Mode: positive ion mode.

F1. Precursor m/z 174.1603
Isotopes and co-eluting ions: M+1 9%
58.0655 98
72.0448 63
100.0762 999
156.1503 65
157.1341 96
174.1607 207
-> The ion is C8H20N3O+. Class: Carboxylic acids and derivatives. (p = 1.00). Retention 21.5 min. Energy setting: 35.
Peak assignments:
- 58.0655: C3H8N+ (loss of C5H12N2O)
- 72.0448: C3H6NO+ (loss of C5H14N2)
- 100.0762: C5H10NO+ (loss of C3H10N2)
- 156.1503: C8H18N3+ (loss of H2O)
- 157.1341: C8H17N2O+ (loss of NH3)
- 174.1607: C8H20N3O+ precursor

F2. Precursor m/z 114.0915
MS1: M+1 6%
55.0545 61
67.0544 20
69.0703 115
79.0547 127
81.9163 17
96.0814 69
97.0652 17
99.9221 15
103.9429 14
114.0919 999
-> The ion is C6H12NO+. (p = 1.00). Retention 21.5 min. Energy setting: 35.
Peak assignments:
- 55.0545: C4H7+ (loss of C2H5NO)
- 67.0544: C5H7+ (loss of CH5NO)
- 69.0703: C5H9+ (loss of CH3NO)
- 79.0547: C6H7+ (loss of H2O + NH3)
- 96.0814: C6H10N+ (loss of H2O)
- 97.0652: C6H9O+ (loss of NH3)
- 114.0919: C6H12NO+ precursor

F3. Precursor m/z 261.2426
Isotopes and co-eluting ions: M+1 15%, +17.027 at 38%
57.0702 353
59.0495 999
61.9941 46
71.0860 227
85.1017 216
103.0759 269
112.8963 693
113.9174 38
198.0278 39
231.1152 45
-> Ion C15H33O3+, likely [M+H]+ of C15H32O3; structure open. Class: Organooxygen compounds. (p = 0.96). Retention 21.5 min. Energy setting: 35.
Peak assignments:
- 57.0702: C4H9+
- 59.0495: C3H7O+
- 71.0860: C5H11+ (loss of C10H22O3)
- 85.1017: C6H13+ (loss of C9H20O3)
- 103.0759: C5H11O2+ (loss of C10H22O)
Candidates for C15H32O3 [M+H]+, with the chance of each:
- 45% 1-[2-(2-methoxyethoxy)ethoxy]decane, CCCCCCCCCCOCCOCCOC
- 55% none of these

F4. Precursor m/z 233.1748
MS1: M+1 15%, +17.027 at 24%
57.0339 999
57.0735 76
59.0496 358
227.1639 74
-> The ion is C12H25O4+. (p = 0.94). Retention 21.5 min. Energy setting: 35.
Peak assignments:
- 57.0339: C3H5O+ (loss of C9H20O3)
- 59.0496: C3H7O+ (loss of C9H18O3)

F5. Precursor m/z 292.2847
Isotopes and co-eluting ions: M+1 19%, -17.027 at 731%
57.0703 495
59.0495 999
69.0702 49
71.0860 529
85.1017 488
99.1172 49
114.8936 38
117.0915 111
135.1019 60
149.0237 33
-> Ion C16H38NO3+, likely [M+NH4]+ of C16H34O3; structure open. (p = 0.95). Retention 21.5 min. Energy setting: 35.
Peak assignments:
- 57.0703: C4H9+
- 59.0495: C3H7O+
- 69.0702: C5H9+
- 71.0860: C5H11+
- 85.1017: C6H13+
- 99.1172: C7H15+ (loss of C9H23NO3)
- 117.0915: C6H13O2+ (loss of C10H25NO)
- 135.1019: C6H15O3+ (loss of C10H23N)

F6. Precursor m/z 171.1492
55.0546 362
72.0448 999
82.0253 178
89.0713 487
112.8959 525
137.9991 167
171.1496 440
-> Ion C9H19N2O+, likely [M+H]+ of C9H18N2O; structure open. (p = 0.95). Retention 21.5 min. Energy setting: 35.
Peak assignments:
- 55.0546: C4H7+ (loss of C5H12N2O)
- 72.0448: C3H6NO+ (loss of C6H13N)
- 89.0713: C3H9N2O+ (loss of C6H10)
- 171.1496: C9H19N2O+ precursor
Candidates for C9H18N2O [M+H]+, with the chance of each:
- 25% 3-Cyclohexyl-1,1-dimethylurea, CN(C)C(=O)NC1CCCCC1
- 75% none of these

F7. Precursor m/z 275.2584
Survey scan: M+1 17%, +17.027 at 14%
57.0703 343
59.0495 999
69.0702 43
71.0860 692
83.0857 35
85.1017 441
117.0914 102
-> Ion C16H35O3+, likely [M+H]+ of C16H34O3; structure open. (p = 0.99). Retention 21.5 min. Energy setting: 35.
Peak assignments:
- 57.0703: C4H9+
- 59.0495: C3H7O+
- 69.0702: C5H9+
- 71.0860: C5H11+
- 85.1017: C6H13+ (loss of C10H22O3)
- 117.0914: C6H13O2+ (loss of C10H22O)
Candidates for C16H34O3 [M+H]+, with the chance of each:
- 11% 1-(1-decoxypropan-2-yloxy)propan-2-ol, CCCCCCCCCCOCC(C)OCC(C)O
- 8% CC(C)CCCC(C)CCOCC(C)OCC(C)O (in silico)
- 81% none of these

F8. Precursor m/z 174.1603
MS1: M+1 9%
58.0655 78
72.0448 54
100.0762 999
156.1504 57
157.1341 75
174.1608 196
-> The ion is C8H20N3O+. Class: Carboxylic acids and derivatives. (p = 1.00). Retention 21.5 min. Energy setting: 35.
Peak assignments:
- 58.0655: C3H8N+ (loss of C5H12N2O)
- 72.0448: C3H6NO+ (loss of C5H14N2)
- 100.0762: C5H10NO+ (loss of C3H10N2)
- 156.1504: C8H18N3+ (loss of H2O)
- 157.1341: C8H17N2O+ (loss of NH3)
- 174.1608: C8H20N3O+ precursor

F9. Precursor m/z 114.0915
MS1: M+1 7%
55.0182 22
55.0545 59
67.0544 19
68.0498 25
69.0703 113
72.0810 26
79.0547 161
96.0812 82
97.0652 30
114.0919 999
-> The ion is C6H12NO+. (p = 1.00). Retention 21.5 min. Energy setting: 35.
Peak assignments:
- 55.0182: C3H3O+ (loss of C3H9N)
- 55.0545: C4H7+ (loss of C2H5NO)
- 67.0544: C5H7+ (loss of CH5NO)
- 68.0498: C4H6N+ (loss of C2H6O)
- 69.0703: C5H9+ (loss of CH3NO)
- 72.0810: C4H10N+ (loss of C2H2O)
- 79.0547: C6H7+ (loss of H2O + NH3)
- 96.0812: C6H10N+ (loss of H2O)
- 97.0652: C6H9O+ (loss of NH3)
- 114.0919: C6H12NO+ precursor

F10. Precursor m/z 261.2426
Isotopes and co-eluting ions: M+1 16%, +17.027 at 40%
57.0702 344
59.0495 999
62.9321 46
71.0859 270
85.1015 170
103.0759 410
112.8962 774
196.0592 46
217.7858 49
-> Ion C15H33O3+, likely [M+H]+ of C15H32O3; structure open. Class: Organooxygen compounds. (p = 0.97). Retention 21.5 min. Energy setting: 35.
Peak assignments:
- 57.0702: C4H9+
- 59.0495: C3H7O+
- 71.0859: C5H11+ (loss of C10H22O3)
- 85.1015: C6H13+ (loss of C9H20O3)
- 103.0759: C5H11O2+ (loss of C10H22O)
Candidates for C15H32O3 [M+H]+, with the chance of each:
- 45% 1-[2-(2-methoxyethoxy)ethoxy]decane, CCCCCCCCCCOCCOCCOC
- 55% none of these

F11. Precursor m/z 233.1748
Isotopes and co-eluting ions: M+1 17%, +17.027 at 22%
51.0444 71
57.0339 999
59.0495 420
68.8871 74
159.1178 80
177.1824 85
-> The ion is C12H25O4+. (p = 0.98). Retention 21.5 min. Energy setting: 35.
Peak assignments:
- 57.0339: C3H5O+ (loss of C9H20O3)
- 59.0495: C3H7O+ (loss of C9H18O3)
Candidates, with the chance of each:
- 5% C=CCOCC(C)OCC(C)OCC(C)O as [M+H]+
- 5% Tetrapropylene glycol, CC(O)COC(C)COC(C)COC(C)CO as [M+H-H2O]+
- 90% none of these

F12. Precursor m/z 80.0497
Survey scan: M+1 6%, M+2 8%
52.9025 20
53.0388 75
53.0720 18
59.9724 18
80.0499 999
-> The ion is C5H6N+. (p = 1.00). Retention 21.6 min. Energy setting: 35.
Peak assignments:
- 53.0388: C4H5+ (loss of HCN)
- 80.0499: C5H6N+ precursor

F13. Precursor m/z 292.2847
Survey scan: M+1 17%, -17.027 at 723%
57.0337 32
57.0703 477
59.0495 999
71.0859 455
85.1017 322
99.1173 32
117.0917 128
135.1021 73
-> Ion C16H38NO3+, likely [M+NH4]+ of C16H34O3; structure open. (p = 0.95). Retention 21.6 min. Energy setting: 35.
Peak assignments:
- 57.0703: C4H9+
- 59.0495: C3H7O+
- 71.0859: C5H11+
- 85.1017: C6H13+
- 117.0917: C6H13O2+ (loss of C10H25NO)
- 135.1021: C6H15O3+ (loss of C10H23N)

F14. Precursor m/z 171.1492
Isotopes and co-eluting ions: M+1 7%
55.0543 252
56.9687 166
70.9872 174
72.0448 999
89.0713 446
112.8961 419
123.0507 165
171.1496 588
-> Ion C9H19N2O+, likely [M+H]+ of C9H18N2O; structure open. (p = 0.94). Retention 21.6 min. Energy setting: 35.
Peak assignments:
- 55.0543: C4H7+ (loss of C5H12N2O)
- 72.0448: C3H6NO+ (loss of C6H13N)
- 89.0713: C3H9N2O+ (loss of C6H10)
- 171.1496: C9H19N2O+ precursor
Candidates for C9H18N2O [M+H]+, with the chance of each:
- 25% 3-Cyclohexyl-1,1-dimethylurea, CN(C)C(=O)NC1CCCCC1
- 75% none of these

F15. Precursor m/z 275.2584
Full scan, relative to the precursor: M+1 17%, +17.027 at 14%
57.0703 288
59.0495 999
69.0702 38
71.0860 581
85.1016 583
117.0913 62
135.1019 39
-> Ion C16H35O3+, likely [M+H]+ of C16H34O3; structure open. (p = 0.99). Retention 21.6 min. Energy setting: 35.
Peak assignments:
- 57.0703: C4H9+
- 59.0495: C3H7O+
- 71.0860: C5H11+
- 85.1016: C6H13+ (loss of C10H22O3)
- 117.0913: C6H13O2+ (loss of C10H22O)
Candidates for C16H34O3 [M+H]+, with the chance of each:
- 11% 1-(1-decoxypropan-2-yloxy)propan-2-ol, CCCCCCCCCCOCC(C)OCC(C)O
- 8% CC(C)CCCC(C)CCOCC(C)OCC(C)O (in silico)
- 81% none of these

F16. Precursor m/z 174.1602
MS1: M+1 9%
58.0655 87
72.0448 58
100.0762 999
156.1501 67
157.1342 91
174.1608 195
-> The ion is C8H20N3O+. Class: Carboxylic acids and derivatives. (p = 1.00). Retention 21.6 min. Energy setting: 35.
Peak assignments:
- 58.0655: C3H8N+ (loss of C5H12N2O)
- 72.0448: C3H6NO+ (loss of C5H14N2)
- 100.0762: C5H10NO+ (loss of C3H10N2)
- 156.1501: C8H18N3+ (loss of H2O)
- 157.1342: C8H17N2O+ (loss of NH3)
- 174.1608: C8H20N3O+ precursor

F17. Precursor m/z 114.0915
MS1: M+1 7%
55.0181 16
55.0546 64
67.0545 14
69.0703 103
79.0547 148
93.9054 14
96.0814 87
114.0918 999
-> The ion is C6H12NO+. (p = 1.00). Retention 21.6 min. Energy setting: 35.
Peak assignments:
- 55.0181: C3H3O+ (loss of C3H9N)
- 55.0546: C4H7+ (loss of C2H5NO)
- 67.0545: C5H7+ (loss of CH5NO)
- 69.0703: C5H9+ (loss of CH3NO)
- 79.0547: C6H7+ (loss of H2O + NH3)
- 96.0814: C6H10N+ (loss of H2O)
- 114.0918: C6H12NO+ precursor

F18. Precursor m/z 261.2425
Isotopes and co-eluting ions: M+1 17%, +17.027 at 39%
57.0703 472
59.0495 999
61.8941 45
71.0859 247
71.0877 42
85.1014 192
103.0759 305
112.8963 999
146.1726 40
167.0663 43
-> Ion C15H33O3+, likely [M+H]+ of C15H32O3; structure open. (p = 0.96). Retention 21.6 min. Energy setting: 35.
Peak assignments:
- 57.0703: C4H9+
- 59.0495: C3H7O+
- 71.0859: C5H11+ (loss of C10H22O3)
- 85.1014: C6H13+ (loss of C9H20O3)
- 103.0759: C5H11O2+ (loss of C10H22O)
Candidates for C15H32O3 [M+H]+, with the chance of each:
- 45% 1-[2-(2-methoxyethoxy)ethoxy]decane, CCCCCCCCCCOCCOCCOC
- 55% none of these

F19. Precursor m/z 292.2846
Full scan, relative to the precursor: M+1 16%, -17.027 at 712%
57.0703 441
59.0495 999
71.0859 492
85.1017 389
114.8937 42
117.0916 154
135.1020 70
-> Ion C16H38NO3+, likely [M+NH4]+ of C16H34O3; structure open. (p = 0.95). Retention 21.6 min. Energy setting: 35.
Peak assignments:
- 57.0703: C4H9+
- 59.0495: C3H7O+
- 71.0859: C5H11+
- 85.1017: C6H13+
- 117.0916: C6H13O2+ (loss of C10H25NO)
- 135.1020: C6H15O3+ (loss of C10H23N)

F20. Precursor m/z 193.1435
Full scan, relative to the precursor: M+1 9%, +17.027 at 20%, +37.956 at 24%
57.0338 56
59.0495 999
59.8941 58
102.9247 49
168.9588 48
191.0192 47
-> The ion is C9H21O4+. (p = 0.93). Retention 21.7 min. Energy setting: 35.
Peak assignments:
- 57.0338: C3H5O+ (loss of C6H16O3)
- 59.0495: C3H7O+ (loss of C6H14O3)
Candidates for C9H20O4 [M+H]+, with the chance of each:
- 26% 2-[2-(2-hydroxypropoxy)propoxy]propan-1-ol, CC(O)COC(C)COC(C)CO
- 4% CC(CO)OCCCOCCCO (in silico)
- 3% CCOCCC(OCC)OCCO (in silico)
- 67% none of these

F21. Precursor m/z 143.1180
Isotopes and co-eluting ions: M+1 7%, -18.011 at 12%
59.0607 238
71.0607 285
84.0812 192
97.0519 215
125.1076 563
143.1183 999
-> Ion C7H15N2O+, likely [M+H]+ of C7H14N2O; structure open. (p = 0.81). Retention 21.7 min. Energy setting: 35.
Peak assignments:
- 59.0607: C2H7N2+ (loss of C5H8O)
- 71.0607: C3H7N2+ (loss of C4H8O)
- 84.0812: C5H10N+ (loss of C2H5NO)
- 125.1076: C7H13N2+ (loss of H2O)
- 143.1183: C7H15N2O+ precursor
Candidates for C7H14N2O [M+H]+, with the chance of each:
- 10% CN1C=NC(C)(CO)CC1 (in silico)
- 3% CCC(O)CN(C#N)CC (in silico)
- 3% NNCC1C=CCC(O)C1 (in silico)
- 84% none of these

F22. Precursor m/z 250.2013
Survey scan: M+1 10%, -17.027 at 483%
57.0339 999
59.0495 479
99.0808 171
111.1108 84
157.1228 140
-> Tentative composition C12H28NO4+. (p = 0.67). Retention 21.7 min. Energy setting: 35.
Peak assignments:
- 57.0339: C3H5O+ (loss of C9H23NO3)
- 59.0495: C3H7O+ (loss of C9H21NO3)
- 99.0808: C6H11O+ (loss of C6H17NO3)
- 157.1228: C9H17O2+ (loss of C3H11NO2)

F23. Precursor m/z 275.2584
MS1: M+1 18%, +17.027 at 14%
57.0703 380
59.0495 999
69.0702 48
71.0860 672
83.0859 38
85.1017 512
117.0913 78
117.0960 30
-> Ion C16H35O3+, likely [M+H]+ of C16H34O3; structure open. (p = 0.99). Retention 21.7 min. Energy setting: 35.
Peak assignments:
- 57.0703: C4H9+
- 59.0495: C3H7O+
- 69.0702: C5H9+
- 71.0860: C5H11+
- 85.1017: C6H13+ (loss of C10H22O3)
- 117.0913: C6H13O2+ (loss of C10H22O)
Candidates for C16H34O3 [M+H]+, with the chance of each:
- 11% 1-(1-decoxypropan-2-yloxy)propan-2-ol, CCCCCCCCCCOCC(C)OCC(C)O
- 8% CC(C)CCCC(C)CCOCC(C)OCC(C)O (in silico)
- 81% none of these

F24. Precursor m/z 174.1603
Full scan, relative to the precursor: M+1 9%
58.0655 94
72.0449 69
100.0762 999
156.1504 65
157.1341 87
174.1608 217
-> The ion is C8H20N3O+. Class: Carboxylic acids and derivatives. (p = 1.00). Retention 21.7 min. Energy setting: 35.
Peak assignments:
- 58.0655: C3H8N+ (loss of C5H12N2O)
- 72.0449: C3H6NO+ (loss of C5H14N2)
- 100.0762: C5H10NO+ (loss of C3H10N2)
- 156.1504: C8H18N3+ (loss of H2O)
- 157.1341: C8H17N2O+ (loss of NH3)
- 174.1608: C8H20N3O+ precursor

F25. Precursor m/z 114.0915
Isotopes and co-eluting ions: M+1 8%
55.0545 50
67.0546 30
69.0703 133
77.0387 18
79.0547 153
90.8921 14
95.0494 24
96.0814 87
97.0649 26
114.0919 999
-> The ion is C6H12NO+. (p = 1.00). Retention 21.7 min. Energy setting: 35.
Peak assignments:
- 55.0545: C4H7+ (loss of C2H5NO)
- 67.0546: C5H7+ (loss of CH5NO)
- 69.0703: C5H9+ (loss of CH3NO)
- 79.0547: C6H7+ (loss of H2O + NH3)
- 96.0814: C6H10N+ (loss of H2O)
- 97.0649: C6H9O+ (loss of NH3)
- 114.0919: C6H12NO+ precursor

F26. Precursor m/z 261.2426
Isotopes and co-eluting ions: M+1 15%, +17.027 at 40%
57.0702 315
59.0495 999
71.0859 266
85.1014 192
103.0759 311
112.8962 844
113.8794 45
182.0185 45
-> Ion C15H33O3+, likely [M+H]+ of C15H32O3; structure open. Class: Organooxygen compounds. (p = 0.97). Retention 21.7 min. Energy setting: 35.
Peak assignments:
- 57.0702: C4H9+
- 59.0495: C3H7O+
- 71.0859: C5H11+ (loss of C10H22O3)
- 85.1014: C6H13+ (loss of C9H20O3)
- 103.0759: C5H11O2+ (loss of C10H22O)
Candidates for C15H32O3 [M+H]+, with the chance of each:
- 45% 1-[2-(2-methoxyethoxy)ethoxy]decane, CCCCCCCCCCOCCOCCOC
- 55% none of these

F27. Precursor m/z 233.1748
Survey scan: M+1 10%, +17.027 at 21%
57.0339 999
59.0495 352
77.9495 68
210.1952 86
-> The ion is C12H25O4+. (p = 0.98). Retention 21.7 min. Energy setting: 35.
Peak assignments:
- 57.0339: C3H5O+ (loss of C9H20O3)
- 59.0495: C3H7O+ (loss of C9H18O3)
Candidates, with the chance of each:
- 7% CC=COC(C)COCC(C)OCC(C)O as [M+H]+ (in silico)
- 5% Tetrapropylene glycol, CC(O)COC(C)COC(C)COC(C)CO as [M+H-H2O]+
- 4% CC=COCC(C)OCC(C)OCC(C)O as [M+H]+
- 84% none of these

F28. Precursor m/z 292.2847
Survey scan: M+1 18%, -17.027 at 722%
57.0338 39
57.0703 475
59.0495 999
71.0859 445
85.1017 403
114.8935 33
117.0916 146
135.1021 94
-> Ion C16H38NO3+, likely [M+NH4]+ of C16H34O3; structure open. (p = 0.95). Retention 21.7 min. Energy setting: 35.
Peak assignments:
- 57.0703: C4H9+
- 59.0495: C3H7O+
- 71.0859: C5H11+
- 85.1017: C6H13+
- 117.0916: C6H13O2+ (loss of C10H25NO)
- 135.1021: C6H15O3+ (loss of C10H23N)

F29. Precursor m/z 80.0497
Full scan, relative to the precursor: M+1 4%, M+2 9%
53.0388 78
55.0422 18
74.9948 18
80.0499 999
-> The ion is C5H6N+. (p = 1.00). Retention 21.7 min. Energy setting: 35.
Peak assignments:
- 53.0388: C4H5+ (loss of HCN)
- 80.0499: C5H6N+ precursor

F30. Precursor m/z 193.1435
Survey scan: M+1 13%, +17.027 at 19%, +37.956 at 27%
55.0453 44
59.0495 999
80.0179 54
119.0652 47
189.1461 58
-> The ion is C9H21O4+. (p = 0.97). Retention 21.7 min. Energy setting: 35.
Peak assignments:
- 59.0495: C3H7O+ (loss of C6H14O3)

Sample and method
Sample origin: Vibrio cholerae
Acquired on: Thermo Fusion Orbitrap
Strain: N16961 background
Method: hilic pos
Material: bacterial cells
Run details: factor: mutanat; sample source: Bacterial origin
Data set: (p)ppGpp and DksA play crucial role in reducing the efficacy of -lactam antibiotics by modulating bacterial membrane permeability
